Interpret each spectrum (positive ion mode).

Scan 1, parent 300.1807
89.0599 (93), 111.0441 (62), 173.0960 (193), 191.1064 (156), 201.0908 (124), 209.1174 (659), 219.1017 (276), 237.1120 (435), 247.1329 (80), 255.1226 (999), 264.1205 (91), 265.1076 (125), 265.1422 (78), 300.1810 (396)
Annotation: The ion is C15H26NO5+. Retention 4.4 min.
Fragment ions: m/z 89.0599 C4H9O2+ | m/z 111.0441 C6H7O2+ | m/z 173.0960 C12H13O+ | m/z 191.1064 C12H15O2+ | m/z 201.0908 C13H13O2+ | m/z 209.1174 C12H17O3+ | m/z 219.1017 C13H15O3+ | m/z 237.1120 C13H17O4+ | m/z 247.1329 C15H19O3+ | m/z 255.1226 C13H19O5+ | m/z 300.1810 C15H26NO5+ (precursor)

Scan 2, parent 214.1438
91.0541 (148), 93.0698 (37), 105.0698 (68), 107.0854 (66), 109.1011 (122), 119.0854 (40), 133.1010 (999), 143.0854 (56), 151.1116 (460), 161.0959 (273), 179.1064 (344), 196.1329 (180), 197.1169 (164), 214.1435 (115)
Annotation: The ion is C11H20NO3+. Retention 4.6 min.
Fragment ions: m/z 91.0541 C7H7+ | m/z 105.0698 C8H9+ | m/z 107.0854 C8H11+ | m/z 109.1011 C8H13+ | m/z 133.1010 C10H13+ | m/z 143.0854 C11H11+ | m/z 151.1116 C10H15O+ | m/z 161.0959 C11H13O+ | m/z 179.1064 C11H15O2+ | m/z 196.1329 C11H18NO2+ | m/z 197.1169 C11H17O3+ | m/z 214.1435 C11H20NO3+ (precursor)

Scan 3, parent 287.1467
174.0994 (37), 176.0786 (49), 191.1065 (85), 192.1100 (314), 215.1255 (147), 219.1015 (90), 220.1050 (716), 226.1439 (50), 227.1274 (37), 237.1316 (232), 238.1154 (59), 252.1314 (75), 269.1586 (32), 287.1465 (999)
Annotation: Not annotated. Retention 4.7 min.

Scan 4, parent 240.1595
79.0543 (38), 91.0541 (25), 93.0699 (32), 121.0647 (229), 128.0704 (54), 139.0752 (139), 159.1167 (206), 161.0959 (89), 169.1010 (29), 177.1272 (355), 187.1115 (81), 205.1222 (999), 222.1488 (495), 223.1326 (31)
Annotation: The ion is C13H22NO3+. Retention 5.0 min.
Fragment ions: m/z 121.0647 C8H9O+ | m/z 128.0704 C6H10NO2+ | m/z 139.0752 C8H11O2+ | m/z 159.1167 C12H15+ | m/z 161.0959 C11H13O+ | m/z 177.1272 C12H17O+ | m/z 187.1115 C13H15O+ | m/z 205.1222 C13H17O2+ | m/z 222.1488 C13H20NO2+

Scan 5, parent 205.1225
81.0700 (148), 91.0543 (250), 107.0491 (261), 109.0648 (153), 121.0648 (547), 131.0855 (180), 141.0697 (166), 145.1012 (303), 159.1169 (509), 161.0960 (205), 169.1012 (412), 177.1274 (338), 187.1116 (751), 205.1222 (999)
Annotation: The ion is C13H17O2+. Retention 4.9 min.
Fragment ions: m/z 81.0700 C6H9+ | m/z 91.0543 C7H7+ | m/z 107.0491 C7H7O+ | m/z 109.0648 C7H9O+ | m/z 121.0648 C8H9O+ | m/z 131.0855 C10H11+ | m/z 141.0697 C11H9+ | m/z 145.1012 C11H13+ | m/z 159.1169 C12H15+ | m/z 161.0960 C11H13O+ | m/z 169.1012 C13H13+ | m/z 177.1274 C12H17O+ | m/z 187.1116 C13H15O+ | m/z 205.1222 C13H17O2+ (precursor)

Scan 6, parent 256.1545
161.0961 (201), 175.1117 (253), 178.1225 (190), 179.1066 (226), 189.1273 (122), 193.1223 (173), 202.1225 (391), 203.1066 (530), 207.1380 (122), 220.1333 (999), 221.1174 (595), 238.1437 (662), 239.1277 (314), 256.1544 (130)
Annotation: Level 3: related to the [M+H]+ ion of Cycloheximide, CC1CC(C)C(=O)C(C(O)CC2CC(=O)NC(=O)C2)C1, with -C2H2 (-26.0157 Da). So [M+H]+ of C13H21NO4. The scaffold is a hypothesis. Retention 5.0 min.
Fragment ions: m/z 161.0961 C11H13O+ | m/z 175.1117 C12H15O+ | m/z 178.1225 C11H16NO+ | m/z 179.1066 C11H15O2+ | m/z 193.1223 C12H17O2+ | m/z 202.1225 C13H16NO+ | m/z 203.1066 C13H15O2+ | m/z 220.1333 C13H18NO2+ | m/z 221.1174 C13H17O3+ | m/z 238.1437 C13H20NO3+ | m/z 239.1277 C13H19O4+ | m/z 256.1544 C13H22NO4+ (precursor)

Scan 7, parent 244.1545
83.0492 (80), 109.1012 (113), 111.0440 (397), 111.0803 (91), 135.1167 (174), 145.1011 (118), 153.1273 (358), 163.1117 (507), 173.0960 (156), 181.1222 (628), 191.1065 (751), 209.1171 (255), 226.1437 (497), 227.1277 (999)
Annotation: The ion is C12H22NO4+. Retention 4.7 min.
Fragment ions: m/z 83.0492 C5H7O+ | m/z 109.1012 C8H13+ | m/z 111.0440 C6H7O2+ | m/z 111.0803 C7H11O+ | m/z 135.1167 C10H15+ | m/z 145.1011 C11H13+ | m/z 153.1273 C10H17O+ | m/z 163.1117 C11H15O+ | m/z 173.0960 C12H13O+ | m/z 181.1222 C11H17O2+ | m/z 191.1065 C12H15O2+ | m/z 209.1171 C12H17O3+ | m/z 226.1437 C12H20NO3+ | m/z 227.1277 C12H19O4+

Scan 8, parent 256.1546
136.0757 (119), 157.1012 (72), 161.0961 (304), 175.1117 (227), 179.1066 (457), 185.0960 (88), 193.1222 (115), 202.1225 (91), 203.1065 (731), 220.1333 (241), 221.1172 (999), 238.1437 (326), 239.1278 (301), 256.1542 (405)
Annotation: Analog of Cycloheximide (CC1CC(C)C(=O)C(C(O)CC2CC(=O)NC(=O)C2)C1); mass difference -26.0157, -C2H2. Likely C13H21NO4, observed as [M+H]+. The link is tentative. Retention 4.9 min.
Fragment ions: m/z 157.1012 C12H13+ | m/z 161.0961 C11H13O+ | m/z 175.1117 C12H15O+ | m/z 179.1066 C11H15O2+ | m/z 185.0960 C13H13O+ | m/z 193.1222 C12H17O2+ | m/z 202.1225 C13H16NO+ | m/z 203.1065 C13H15O2+ | m/z 220.1333 C13H18NO2+ | m/z 221.1172 C13H17O3+ | m/z 238.1437 C13H20NO3+ | m/z 239.1278 C13H19O4+ | m/z 256.1542 C13H22NO4+ (precursor)

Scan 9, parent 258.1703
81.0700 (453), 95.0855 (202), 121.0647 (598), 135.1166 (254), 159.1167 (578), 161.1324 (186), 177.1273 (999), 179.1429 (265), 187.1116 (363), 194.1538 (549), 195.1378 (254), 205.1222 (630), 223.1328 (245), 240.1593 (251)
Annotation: The ion is C13H24NO4+. Retention 4.9 min.
Fragment ions: m/z 81.0700 C6H9+ | m/z 95.0855 C7H11+ | m/z 121.0647 C8H9O+ | m/z 135.1166 C10H15+ | m/z 159.1167 C12H15+ | m/z 161.1324 C12H17+ | m/z 177.1273 C12H17O+ | m/z 179.1429 C12H19O+ | m/z 187.1116 C13H15O+ | m/z 194.1538 C12H20NO+ | m/z 195.1378 C12H19O2+ | m/z 205.1222 C13H17O2+ | m/z 223.1328 C13H19O3+ | m/z 240.1593 C13H22NO3+

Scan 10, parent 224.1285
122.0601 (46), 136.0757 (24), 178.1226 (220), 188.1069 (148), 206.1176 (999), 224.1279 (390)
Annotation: The ion is C12H18NO3+. Retention 5.1 min.
Fragment ions: m/z 122.0601 C7H8NO+ | m/z 178.1226 C11H16NO+ | m/z 188.1069 C12H14NO+ | m/z 206.1176 C12H16NO2+ | m/z 224.1279 C12H18NO3+ (precursor)

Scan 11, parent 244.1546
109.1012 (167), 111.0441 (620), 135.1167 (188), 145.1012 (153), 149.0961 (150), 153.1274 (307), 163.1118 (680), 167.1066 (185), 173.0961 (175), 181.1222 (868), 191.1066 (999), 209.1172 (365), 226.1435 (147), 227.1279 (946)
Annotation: The ion is C12H22NO4+. Retention 5.0 min.
Fragment ions: m/z 109.1012 C8H13+ | m/z 111.0441 C6H7O2+ | m/z 135.1167 C10H15+ | m/z 145.1012 C11H13+ | m/z 149.0961 C10H13O+ | m/z 153.1274 C10H17O+ | m/z 163.1118 C11H15O+ | m/z 167.1066 C10H15O2+ | m/z 173.0961 C12H13O+ | m/z 181.1222 C11H17O2+ | m/z 191.1066 C12H15O2+ | m/z 209.1172 C12H17O3+ | m/z 226.1435 C12H20NO3+ | m/z 227.1279 C12H19O4+

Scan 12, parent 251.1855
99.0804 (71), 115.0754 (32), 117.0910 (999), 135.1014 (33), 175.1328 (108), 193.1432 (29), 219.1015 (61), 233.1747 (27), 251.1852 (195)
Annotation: The ion is C12H27O5+. Class: Organooxygen compounds. Retention 4.7 min.
Fragment ions: m/z 99.0804 C6H11O+ | m/z 117.0910 C6H13O2+ | m/z 175.1328 C9H19O3+ | m/z 251.1852 C12H27O5+ (precursor)

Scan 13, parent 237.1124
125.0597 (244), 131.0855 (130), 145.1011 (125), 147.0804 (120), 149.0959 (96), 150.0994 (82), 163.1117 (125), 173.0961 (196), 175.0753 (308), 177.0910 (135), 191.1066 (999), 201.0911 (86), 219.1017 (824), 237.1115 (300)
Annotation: The ion is C13H17O4+. Retention 4.5 min.
Fragment ions: m/z 125.0597 C7H9O2+ | m/z 131.0855 C10H11+ | m/z 145.1011 C11H13+ | m/z 147.0804 C10H11O+ | m/z 149.0959 C10H13O+ | m/z 163.1117 C11H15O+ | m/z 173.0961 C12H13O+ | m/z 175.0753 C11H11O2+ | m/z 177.0910 C11H13O2+ | m/z 191.1066 C12H15O2+ | m/z 201.0911 C13H13O2+ | m/z 219.1017 C13H15O3+ | m/z 237.1115 C13H17O4+ (precursor)

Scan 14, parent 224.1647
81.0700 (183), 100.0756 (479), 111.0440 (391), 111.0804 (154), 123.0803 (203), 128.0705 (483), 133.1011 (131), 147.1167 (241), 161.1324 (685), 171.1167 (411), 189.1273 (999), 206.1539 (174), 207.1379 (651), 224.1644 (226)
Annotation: The ion is C13H22NO2+. Retention 4.8 min.
Fragment ions: m/z 81.0700 C6H9+ | m/z 100.0756 C5H10NO+ | m/z 111.0440 C6H7O2+ | m/z 111.0804 C7H11O+ | m/z 123.0803 C8H11O+ | m/z 128.0705 C6H10NO2+ | m/z 133.1011 C10H13+ | m/z 147.1167 C11H15+ | m/z 161.1324 C12H17+ | m/z 171.1167 C13H15+ | m/z 189.1273 C13H17O+ | m/z 206.1539 C13H20NO+ | m/z 207.1379 C13H19O2+ | m/z 224.1644 C13H22NO2+ (precursor)

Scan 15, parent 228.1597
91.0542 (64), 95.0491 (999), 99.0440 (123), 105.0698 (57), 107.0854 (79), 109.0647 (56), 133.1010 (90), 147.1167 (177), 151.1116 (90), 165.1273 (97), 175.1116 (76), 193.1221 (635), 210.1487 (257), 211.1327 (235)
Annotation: The ion is C12H22NO3+. Retention 4.5 min.
Fragment ions: m/z 91.0542 C7H7+ | m/z 95.0491 C6H7O+ | m/z 99.0440 C5H7O2+ | m/z 105.0698 C8H9+ | m/z 107.0854 C8H11+ | m/z 109.0647 C7H9O+ | m/z 133.1010 C10H13+ | m/z 147.1167 C11H15+ | m/z 151.1116 C10H15O+ | m/z 165.1273 C11H17O+ | m/z 175.1116 C12H15O+ | m/z 193.1221 C12H17O2+ | m/z 210.1487 C12H20NO2+ | m/z 211.1327 C12H19O3+

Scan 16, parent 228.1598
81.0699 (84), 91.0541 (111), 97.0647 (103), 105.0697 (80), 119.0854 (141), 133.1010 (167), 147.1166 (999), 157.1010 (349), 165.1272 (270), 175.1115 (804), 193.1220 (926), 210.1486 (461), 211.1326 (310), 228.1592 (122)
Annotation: The ion is C12H22NO3+. Retention 5.1 min.
Fragment ions: m/z 81.0699 C6H9+ | m/z 91.0541 C7H7+ | m/z 97.0647 C6H9O+ | m/z 105.0697 C8H9+ | m/z 119.0854 C9H11+ | m/z 133.1010 C10H13+ | m/z 147.1166 C11H15+ | m/z 157.1010 C12H13+ | m/z 165.1272 C11H17O+ | m/z 175.1115 C12H15O+ | m/z 193.1220 C12H17O2+ | m/z 210.1486 C12H20NO2+ | m/z 211.1326 C12H19O3+ | m/z 228.1592 C12H22NO3+ (precursor)

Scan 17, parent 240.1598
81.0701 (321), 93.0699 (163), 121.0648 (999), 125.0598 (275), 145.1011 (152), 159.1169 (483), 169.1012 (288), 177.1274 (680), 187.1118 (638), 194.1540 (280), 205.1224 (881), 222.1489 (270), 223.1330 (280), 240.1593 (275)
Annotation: The ion is C13H22NO3+. Retention 4.9 min.
Fragment ions: m/z 81.0701 C6H9+ | m/z 93.0699 C7H9+ | m/z 121.0648 C8H9O+ | m/z 125.0598 C7H9O2+ | m/z 145.1011 C11H13+ | m/z 159.1169 C12H15+ | m/z 169.1012 C13H13+ | m/z 177.1274 C12H17O+ | m/z 187.1118 C13H15O+ | m/z 194.1540 C12H20NO+ | m/z 205.1224 C13H17O2+ | m/z 222.1489 C13H20NO2+ | m/z 223.1330 C13H19O3+ | m/z 240.1593 C13H22NO3+ (precursor)

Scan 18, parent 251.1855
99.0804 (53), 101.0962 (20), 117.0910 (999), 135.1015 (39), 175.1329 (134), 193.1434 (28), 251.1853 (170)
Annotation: The ion is C12H27O5+. Class: Organooxygen compounds. Retention 4.6 min.
Fragment ions: m/z 99.0804 C6H11O+ | m/z 117.0910 C6H13O2+ | m/z 175.1329 C9H19O3+ | m/z 251.1853 C12H27O5+ (precursor)

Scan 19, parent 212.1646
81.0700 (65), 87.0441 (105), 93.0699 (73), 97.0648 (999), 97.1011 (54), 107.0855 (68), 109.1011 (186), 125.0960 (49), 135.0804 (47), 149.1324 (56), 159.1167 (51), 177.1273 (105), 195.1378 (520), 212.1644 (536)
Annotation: The ion is C12H22NO2+. Retention 4.5 min.
Fragment ions: m/z 81.0700 C6H9+ | m/z 87.0441 C4H7O2+ | m/z 93.0699 C7H9+ | m/z 97.0648 C6H9O+ | m/z 97.1011 C7H13+ | m/z 107.0855 C8H11+ | m/z 109.1011 C8H13+ | m/z 125.0960 C8H13O+ | m/z 135.0804 C9H11O+ | m/z 149.1324 C11H17+ | m/z 159.1167 C12H15+ | m/z 177.1273 C12H17O+ | m/z 195.1378 C12H19O2+ | m/z 212.1644 C12H22NO2+ (precursor)

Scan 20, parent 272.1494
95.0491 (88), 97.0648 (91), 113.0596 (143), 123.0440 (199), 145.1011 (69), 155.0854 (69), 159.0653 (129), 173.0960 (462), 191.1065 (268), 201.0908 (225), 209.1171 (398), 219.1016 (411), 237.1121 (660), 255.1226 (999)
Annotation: The ion is C13H22NO5+. Retention 4.4 min.
Fragment ions: m/z 95.0491 C6H7O+ | m/z 97.0648 C6H9O+ | m/z 113.0596 C6H9O2+ | m/z 123.0440 C7H7O2+ | m/z 145.1011 C11H13+ | m/z 155.0854 C12H11+ | m/z 159.0653 C7H11O4+ | m/z 173.0960 C12H13O+ | m/z 191.1065 C12H15O2+ | m/z 201.0908 C13H13O2+ | m/z 209.1171 C12H17O3+ | m/z 219.1016 C13H15O3+ | m/z 237.1121 C13H17O4+ | m/z 255.1226 C13H19O5+

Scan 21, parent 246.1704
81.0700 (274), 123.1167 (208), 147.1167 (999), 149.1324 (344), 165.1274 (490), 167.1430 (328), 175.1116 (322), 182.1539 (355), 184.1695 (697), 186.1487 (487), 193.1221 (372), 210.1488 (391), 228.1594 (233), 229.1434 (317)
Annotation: The ion is C12H24NO4+. Retention 4.8 min.
Fragment ions: m/z 81.0700 C6H9+ | m/z 123.1167 C9H15+ | m/z 147.1167 C11H15+ | m/z 149.1324 C11H17+ | m/z 165.1274 C11H17O+ | m/z 167.1430 C11H19O+ | m/z 175.1116 C12H15O+ | m/z 182.1539 C11H20NO+ | m/z 184.1695 C11H22NO+ | m/z 186.1487 C10H20NO2+ | m/z 193.1221 C12H17O2+ | m/z 210.1488 C12H20NO2+ | m/z 228.1594 C12H22NO3+ | m/z 229.1434 C12H21O4+

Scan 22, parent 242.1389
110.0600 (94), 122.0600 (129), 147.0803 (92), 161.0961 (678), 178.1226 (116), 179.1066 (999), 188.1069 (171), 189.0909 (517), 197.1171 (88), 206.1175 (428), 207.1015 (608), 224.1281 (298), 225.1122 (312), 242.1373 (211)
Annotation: The ion is C12H20NO4+. Retention 4.4 min.
Fragment ions: m/z 110.0600 C6H8NO+ | m/z 122.0600 C7H8NO+ | m/z 147.0803 C10H11O+ | m/z 161.0961 C11H13O+ | m/z 178.1226 C11H16NO+ | m/z 179.1066 C11H15O2+ | m/z 188.1069 C12H14NO+ | m/z 189.0909 C12H13O2+ | m/z 197.1171 C11H17O3+ | m/z 206.1175 C12H16NO2+ | m/z 207.1015 C12H15O3+ | m/z 224.1281 C12H18NO3+ | m/z 225.1122 C12H17O4+ | m/z 242.1373 C12H20NO4+ (precursor)

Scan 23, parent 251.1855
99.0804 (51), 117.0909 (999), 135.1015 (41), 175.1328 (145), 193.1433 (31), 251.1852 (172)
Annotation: The ion is C12H27O5+. Class: Organooxygen compounds. Retention 4.5 min.
Fragment ions: m/z 99.0804 C6H11O+ | m/z 117.0909 C6H13O2+ | m/z 135.1015 C6H15O3+ | m/z 175.1328 C9H19O3+ | m/z 251.1852 C12H27O5+ (precursor)

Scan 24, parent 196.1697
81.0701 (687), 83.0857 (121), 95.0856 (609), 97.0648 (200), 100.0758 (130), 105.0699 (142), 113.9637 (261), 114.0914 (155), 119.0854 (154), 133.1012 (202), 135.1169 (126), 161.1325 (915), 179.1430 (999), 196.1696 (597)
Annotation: The ion is C12H22NO+. Retention 5.0 min.
Fragment ions: m/z 81.0701 C6H9+ | m/z 83.0857 C6H11+ | m/z 95.0856 C7H11+ | m/z 97.0648 C6H9O+ | m/z 100.0758 C5H10NO+ | m/z 105.0699 C8H9+ | m/z 114.0914 C6H12NO+ | m/z 119.0854 C9H11+ | m/z 133.1012 C10H13+ | m/z 135.1169 C10H15+ | m/z 161.1325 C12H17+ | m/z 179.1430 C12H19O+ | m/z 196.1696 C12H22NO+ (precursor)

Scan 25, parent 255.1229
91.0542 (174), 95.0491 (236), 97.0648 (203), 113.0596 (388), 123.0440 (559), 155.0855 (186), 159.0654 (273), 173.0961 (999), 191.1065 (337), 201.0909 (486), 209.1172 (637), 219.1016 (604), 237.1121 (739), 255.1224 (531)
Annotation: The ion is C13H19O5+. This ion alone may not settle the call. Retention 4.3 min.
Fragment ions: m/z 91.0542 C7H7+ | m/z 95.0491 C6H7O+ | m/z 97.0648 C6H9O+ | m/z 113.0596 C6H9O2+ | m/z 123.0440 C7H7O2+ | m/z 155.0855 C12H11+ | m/z 159.0654 C7H11O4+ | m/z 173.0961 C12H13O+ | m/z 191.1065 C12H15O2+ | m/z 201.0909 C13H13O2+ | m/z 209.1172 C12H17O3+ | m/z 219.1016 C13H15O3+ | m/z 237.1121 C13H17O4+ | m/z 255.1224 C13H19O5+ (precursor)

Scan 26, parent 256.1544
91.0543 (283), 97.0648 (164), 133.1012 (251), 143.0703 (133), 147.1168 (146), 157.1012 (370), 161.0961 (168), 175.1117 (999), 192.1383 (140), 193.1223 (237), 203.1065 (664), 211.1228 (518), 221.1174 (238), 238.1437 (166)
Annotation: The ion is C13H22NO4+. Retention 4.5 min.
Fragment ions: m/z 91.0543 C7H7+ | m/z 97.0648 C6H9O+ | m/z 133.1012 C10H13+ | m/z 143.0703 C7H11O3+ | m/z 147.1168 C11H15+ | m/z 157.1012 C12H13+ | m/z 161.0961 C11H13O+ | m/z 175.1117 C12H15O+ | m/z 192.1383 C12H18NO+ | m/z 193.1223 C12H17O2+ | m/z 203.1065 C13H15O2+ | m/z 221.1174 C13H17O3+ | m/z 238.1437 C13H20NO3+

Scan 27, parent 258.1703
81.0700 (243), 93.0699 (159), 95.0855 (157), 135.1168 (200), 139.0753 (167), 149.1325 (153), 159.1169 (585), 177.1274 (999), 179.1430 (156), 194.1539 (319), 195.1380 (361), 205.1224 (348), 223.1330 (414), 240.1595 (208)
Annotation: The ion is C13H24NO4+. Retention 5.0 min.
Fragment ions: m/z 81.0700 C6H9+ | m/z 93.0699 C7H9+ | m/z 95.0855 C7H11+ | m/z 135.1168 C10H15+ | m/z 139.0753 C8H11O2+ | m/z 149.1325 C11H17+ | m/z 159.1169 C12H15+ | m/z 177.1274 C12H17O+ | m/z 179.1430 C12H19O+ | m/z 194.1539 C12H20NO+ | m/z 195.1380 C12H19O2+ | m/z 205.1224 C13H17O2+ | m/z 223.1330 C13H19O3+ | m/z 240.1595 C13H22NO3+

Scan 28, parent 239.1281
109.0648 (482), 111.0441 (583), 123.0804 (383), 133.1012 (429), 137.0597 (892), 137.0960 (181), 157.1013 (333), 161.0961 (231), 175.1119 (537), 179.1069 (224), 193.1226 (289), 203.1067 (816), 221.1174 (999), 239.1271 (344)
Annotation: The ion is C13H19O4+. Retention 5.1 min.
Fragment ions: m/z 109.0648 C7H9O+ | m/z 111.0441 C6H7O2+ | m/z 123.0804 C8H11O+ | m/z 133.1012 C10H13+ | m/z 137.0597 C8H9O2+ | m/z 137.0960 C9H13O+ | m/z 157.1013 C12H13+ | m/z 161.0961 C11H13O+ | m/z 175.1119 C12H15O+ | m/z 179.1069 C11H15O2+ | m/z 193.1226 C12H17O2+ | m/z 203.1067 C13H15O2+ | m/z 221.1174 C13H17O3+ | m/z 239.1271 C13H19O4+ (precursor)

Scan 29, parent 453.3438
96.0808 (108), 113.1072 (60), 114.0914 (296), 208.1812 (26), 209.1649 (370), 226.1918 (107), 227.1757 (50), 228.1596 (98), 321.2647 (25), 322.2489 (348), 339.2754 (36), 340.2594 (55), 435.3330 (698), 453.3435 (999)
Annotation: The ion is C24H45N4O4+. Class: Lactams. Retention 4.4 min.
Fragment ions: m/z 96.0808 C6H10N+ | m/z 113.1072 C6H13N2+ | m/z 114.0914 C6H12NO+ | m/z 209.1649 C12H21N2O+ | m/z 226.1918 C12H24N3O+ | m/z 227.1757 C12H23N2O2+ | m/z 228.1596 C12H22NO3+ | m/z 322.2489 C18H32N3O2+ | m/z 339.2754 C18H35N4O2+ | m/z 340.2594 C18H34N3O3+ | m/z 435.3330 C24H43N4O3+ | m/z 453.3435 C24H45N4O4+ (precursor)

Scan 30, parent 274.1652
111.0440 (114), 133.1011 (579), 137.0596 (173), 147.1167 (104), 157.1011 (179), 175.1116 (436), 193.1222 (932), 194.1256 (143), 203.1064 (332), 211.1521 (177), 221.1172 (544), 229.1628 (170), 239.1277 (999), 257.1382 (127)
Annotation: Ion C13H24NO5+, likely [M+NH4]+ of C13H20O5; structure open. Retention 5.1 min.
Fragment ions: m/z 111.0440 C6H7O2+ | m/z 133.1011 C10H13+ | m/z 137.0596 C8H9O2+ | m/z 147.1167 C11H15+ | m/z 157.1011 C12H13+ | m/z 175.1116 C12H15O+ | m/z 193.1222 C12H17O2+ | m/z 203.1064 C13H15O2+ | m/z 221.1172 C13H17O3+ | m/z 239.1277 C13H19O4+ | m/z 257.1382 C13H21O5+

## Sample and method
Source given for the study: environmental samples
Acquired on: Q Exactive
Preparation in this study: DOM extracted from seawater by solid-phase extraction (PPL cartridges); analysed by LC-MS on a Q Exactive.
Study design: Non-targeted metabolomics of dissolved organic matter extracted from coral reef seawater in Curacao. The runs are environmental samples with blanks and a pooled QC, and no experimental groups are defined.
This injection: method: Q Exactive LC-MS; material: coral reef seawater dissolved organic matter; setting: coral reef; extract: solid-phase extraction (PPL)
Data set: DOM - Curacao Coral Reef
Repository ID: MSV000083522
